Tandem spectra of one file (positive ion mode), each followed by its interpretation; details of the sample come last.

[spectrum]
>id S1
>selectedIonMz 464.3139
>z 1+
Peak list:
155.009   6 [C3H8O5P+]
292.299   100 [C20H38N+]
293.301   20
310.309   25 [C20H40NO+]
311.313   6
390.276   10 [C20H41NO4P+ (C3H6O2 lost)]
446.303   6 [C23H45NO5P+ (H2O lost)]
464.313   14 [C23H47NO6P+ (precursor)]
Result: Ion C23H47NO6P+, likely [M+H]+ of C23H46NO6P; structure open. Class: Glycerophospholipids. Estimated probability 0.99. tR 438 s.
Structure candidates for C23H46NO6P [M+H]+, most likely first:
- CCCCCC=CCC=CCCCCCCCCNCCOP(=O)(O)OCC(O)CO (in silico), p=14%
- none of these, p=86%

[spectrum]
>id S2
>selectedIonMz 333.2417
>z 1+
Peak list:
117.069   22 [C9H9+]
137.058   39 [C8H9O2+]
143.047   4
145.063   95 [C10H9O+]
146.067   10
162.066   29
163.071   5
175.074   5
177.090   100 [C11H13O2+]
178.093   11
Result: Neutral formula C21H34O4 ([M+H-H2O]+); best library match 10-Gingerol, SMILES CCCCCCCCCC(O)CC(=O)CCc1ccc(O)c(OC)c1. The spectrum does not place double bonds or branches. (Phenols). tR 439 s.

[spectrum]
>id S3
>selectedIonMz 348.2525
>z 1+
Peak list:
95.084   5 [C7H11+]
120.079   100 [C8H10N+]
121.083   12
131.047   5 [C9H7O+]
137.058   55
138.059   4
149.058   5 [C9H9O2+]
166.085   38 [C9H12NO2+]
Result: Tentative: N-Dodecanoylphenylalanine (C21H33NO3, [M+H]+), C(CCCCCCCCCC)C(=O)NC(Cc1ccccc1)C(=O)O, or a close isomer. Chain isomers are possible. tR 453 s.

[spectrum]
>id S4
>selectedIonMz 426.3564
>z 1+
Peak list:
85.028   70 [C4H5O2+]
86.032   3
95.085   4 [C7H11+]
109.098   4
139.109   4
144.101   15 [C7H14NO2+]
149.133   3
153.126   3
247.245   4
265.249   5 [C18H33O+]
309.281   3
367.283   16 [C22H39O4+ (C3H9N lost)]
368.284   3
426.356   100 [C25H48NO4+ (precursor)]
Result: C25H47NO4, seen as [M+H]+: CAR 18:1. Belongs to acylcarnitine. tR 454 s.

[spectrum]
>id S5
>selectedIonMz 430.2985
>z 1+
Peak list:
74.024   6 [C2H4NO2+]
102.053   6 [C4H8NO2+]
149.026   21 [C5H9O3S+]
166.051   49 [C5H12NO3S+]
320.293   21 [C21H38NO+]
321.292   4
366.300   100 [C22H40NO3+ (CH4OS lost)]
367.303   23
368.303   4
428.312   4
Result: Ion C23H44NO4S+, likely [M+H]+ of C23H43NO4S; structure open. Class: Carboxylic acids and derivatives. Estimated probability 0.97. tR 459 s.

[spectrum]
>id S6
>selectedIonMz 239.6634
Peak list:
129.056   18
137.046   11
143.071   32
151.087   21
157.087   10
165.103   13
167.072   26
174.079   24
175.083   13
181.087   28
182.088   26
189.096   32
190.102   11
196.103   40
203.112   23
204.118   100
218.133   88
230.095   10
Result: No confident match or formula. tR 462 s.

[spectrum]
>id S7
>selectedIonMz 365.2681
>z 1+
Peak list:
81.070   15 [C6H9+]
95.085   29 [C7H11+]
107.084   30 [C8H11+]
109.100   27 [C8H13+]
119.085   17 [C9H11+]
121.100   49 [C9H13+]
123.115   19 [C9H15+]
133.099   18 [C10H13+]
135.115   57 [C10H15+]
147.115   29 [C11H15+]
149.131   100 [C11H17+]
161.131   17 [C12H17+]
163.147   28 [C12H19+]
175.147   20 [C13H19+]
177.162   33 [C13H21+]
189.163   29 [C14H21+]
259.241   23 [C19H31+]
319.262   73 [C21H35O2+ (CH2O2 lost)]
Result: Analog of Imbricatolic Acid (C=C1CCC2C(C)(C(=O)O)CCCC2(C)C1CCC(C)CCO); mass difference +42.0106, +C2H2O. That gives C22H36O4 ([M+H]+). Treat the relationship as a lead only. tR 466 s.

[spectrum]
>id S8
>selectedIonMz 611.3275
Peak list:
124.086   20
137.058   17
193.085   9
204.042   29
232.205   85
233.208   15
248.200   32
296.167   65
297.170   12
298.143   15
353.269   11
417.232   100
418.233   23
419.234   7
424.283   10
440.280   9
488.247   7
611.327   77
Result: Not annotated. tR 467 s.

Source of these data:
MS platform: maXis
Sample: method: C18 reverse phase UHPLC, maXis Impact HD, ESI positive, LC-MS/MS; run type: blank
Project: GFOP - Food - Italy - Italy plate1
MassIVE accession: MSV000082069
